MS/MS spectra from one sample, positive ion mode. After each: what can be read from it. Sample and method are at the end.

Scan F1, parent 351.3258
strong (>30%): 81.0701 [C6H9+] 95.0856 [C7H11+] 109.1012 [C8H13+] 123.1168 [C9H15+] 259.2058
medium (5-30%): 69.0702 [C5H9+] 107.0855 [C8H11+] 119.0857 [C9H11+] 121.1010 135.1167
Annotation: Ion formula C23H43O2+; adduct and structure open. Confidence 0.98. Retention 5.6 min.

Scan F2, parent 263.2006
strong (>30%): 67.0546 [C5H7+] 81.0701 [C6H9+] 91.0543 [C7H7+] 93.0699 [C7H9+] 105.0699 [C8H9+] 119.0855 [C9H11+] 133.1012 147.1168 217.1952 [C16H25+ (CH2O2 lost)] 263.2007 [precursor]
Annotation: Ion formula C17H27O2+; adduct and structure open. Confidence 1.00. Retention 5.6 min.

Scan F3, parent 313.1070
strong (>30%): 103.0543 [C8H7+] 131.0492 [C9H7O+] 135.0440 [C8H7O2+] 137.0597 [C8H9O2+] 148.0518 [C9H8O2+•] 161.0598 [C10H9O2+] 163.0754 [C10H11O2+] 176.0469 [C10H8O3+•] 191.0702 [C11H11O3+] 313.1071 [precursor]
Annotation: Ion formula C18H17O5+; adduct and structure open. Confidence 1.00. Retention 5.7 min.

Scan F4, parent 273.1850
strong (>30%): 227.1795 [C17H23+ (CH2O2 lost)] 245.1901 [C17H25O+ (CO lost)] 273.1849 [precursor]
medium (5-30%): 105.0699 [C8H9+] 129.0699 [C10H9+] 133.1012 143.0856 [C11H11+] 171.1168 [C13H15+] 175.1118 [C12H15O+ (C6H10O lost)] 255.1744 [C18H23O+ (H2O lost)]
Annotation: Ion formula C18H25O2+; adduct and structure open. Confidence 1.00. Retention 5.7 min.

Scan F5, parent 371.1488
strong (>30%): 175.0391 [C10H7O3+] 371.1492 [precursor]
medium (5-30%): 163.0390 [C9H7O3+] 189.0548 [C11H9O3+] 273.1487 [C17H21O3+ (C4H2O3 lost)] 301.1435 [C18H21O4+ (C3H2O2 lost)]
weak (<5%): 201.0543 [C12H9O3+] 215.0704 [C13H11O3+] 329.1389 [C19H21O5+ (C2H2O lost)] 353.1387 [C21H21O5+ (H2O lost)]
Annotation: Ion formula C21H23O6+; adduct and structure open. Confidence 0.98. Retention 5.7 min.

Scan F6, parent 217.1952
strong (>30%): 93.0699 [C7H9+] 133.1012 147.1168 161.1325 [C12H17+ (C4H8 lost)] 217.1951 [precursor]
medium (5-30%): 81.0701 [C6H9+] 91.0543 [C7H7+] 95.0855 [C7H11+] 119.0856 [C9H11+ (C7H14 lost)] 135.1168
Annotation: Ion formula C16H25+; adduct and structure open. Confidence 1.00. Retention 5.7 min.

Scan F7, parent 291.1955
strong (>30%): 125.0962 [C8H13O+] 245.1901 [C17H25O+ (CH2O2 lost)] 291.1955 [precursor]
medium (5-30%): 55.0184 [C3H3O+] 55.0548 [C4H7+] 81.0701 [C6H9+] 107.0492 [C7H7O+] 133.1012 177.1275 [C12H17O+] 273.1850 [C18H25O2+ (H2O lost)]
Annotation: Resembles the [M+H-H2O]+ spectrum of FA 18:4;O (m/z 275.2006); the precursor differs by +O. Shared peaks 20, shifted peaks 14. Ion formula C18H27O3+. The scaffold is a hypothesis. Retention 5.7 min.

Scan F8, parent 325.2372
strong (>30%): 67.0546 [C5H7+] 69.0703 [C5H9+] 71.0859 [C5H11+] 81.0701 [C6H9+] 95.0856 [C7H11+] 99.0805 [C6H11O+] 109.1012 [C8H13+] 111.0804 [C7H11O+] 293.2110 325.2402 [precursor]
Annotation: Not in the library, but it fragments like FA 18:3;O offset by +30.0106 = +CH2O. 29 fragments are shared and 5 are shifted. That gives C19H32O4 ([M+H]+). The formula is firmer than the structure. Retention 5.7 min.

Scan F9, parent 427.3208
strong (>30%): 69.0703 [C5H9+] 81.0701 [C6H9+] 95.0856 [C7H11+] 107.0856 [C8H11+] 109.1012 [C8H13+] 133.1012 135.1168 161.1326 [C12H17+] 273.2579 [C20H33+] 427.3209 [precursor]
Annotation: Ion formula C28H43O3+; adduct and structure open. Class: Steroids and steroid derivatives. Confidence 1.00. Retention 5.7 min.

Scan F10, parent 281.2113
strong (>30%): 69.0703 [C5H9+] 81.0701 [C6H9+] 93.0700 [C7H9+] 95.0856 [C7H11+] 119.0856 [C9H11+] 133.1012 147.1168 151.1118 [C10H15O+] 217.1953 263.2009 [C17H27O2+ (H2O lost)]
Annotation: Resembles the [M+H]+ spectrum of FA 18:3;O (m/z 295.2268); the precursor differs by -CH2. 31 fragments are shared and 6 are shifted. Ion C17H29O3+, neutral C17H28O3. Probably one CH2 fewer (demethylated form or lower homolog); the site is not known. The formula is firmer than the structure. Retention 5.7 min.

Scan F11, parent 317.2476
strong (>30%): 177.0911 [C11H13O2+]
medium (5-30%): 57.0704 [C4H9+] 69.0703 [C5H9+] 71.0859 [C5H11+] 131.0856 [C10H11+] 159.0806 [C11H11O+] 163.0755 [C10H11O2+] 191.1067 [C12H15O2+] 205.1225 [C13H17O2+] 317.2480 [precursor]
Annotation: Ion formula C21H33O2+; adduct and structure open. Confidence 1.00. Retention 5.7 min.

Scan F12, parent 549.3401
strong (>30%): 361.3078 [C22H42NaO2+] 377.3024 [C22H42NaO3+] 405.2977 [C23H42NaO4+] 487.3394 [C28H48NaO5+ (CH2O3 lost)] 531.3298 [C29H48NaO7+ (H2O lost)] 549.3395 [precursor]
medium (5-30%): 149.0210 [C6H6NaO3+] 423.3087 [C23H44NaO5+] 469.3287 [C28H46NaO4+ (CH4O4 lost)] 503.3347 [C28H48NaO6+ (CH2O2 lost)]
Annotation: Likely formula C29H50O8 ([M+Na]+, ion C29H50NaO8+). Confidence 0.99. Retention 5.7 min.

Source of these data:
Source given for the study: environmental samples
Mass spectrometer: Q Exactive
Study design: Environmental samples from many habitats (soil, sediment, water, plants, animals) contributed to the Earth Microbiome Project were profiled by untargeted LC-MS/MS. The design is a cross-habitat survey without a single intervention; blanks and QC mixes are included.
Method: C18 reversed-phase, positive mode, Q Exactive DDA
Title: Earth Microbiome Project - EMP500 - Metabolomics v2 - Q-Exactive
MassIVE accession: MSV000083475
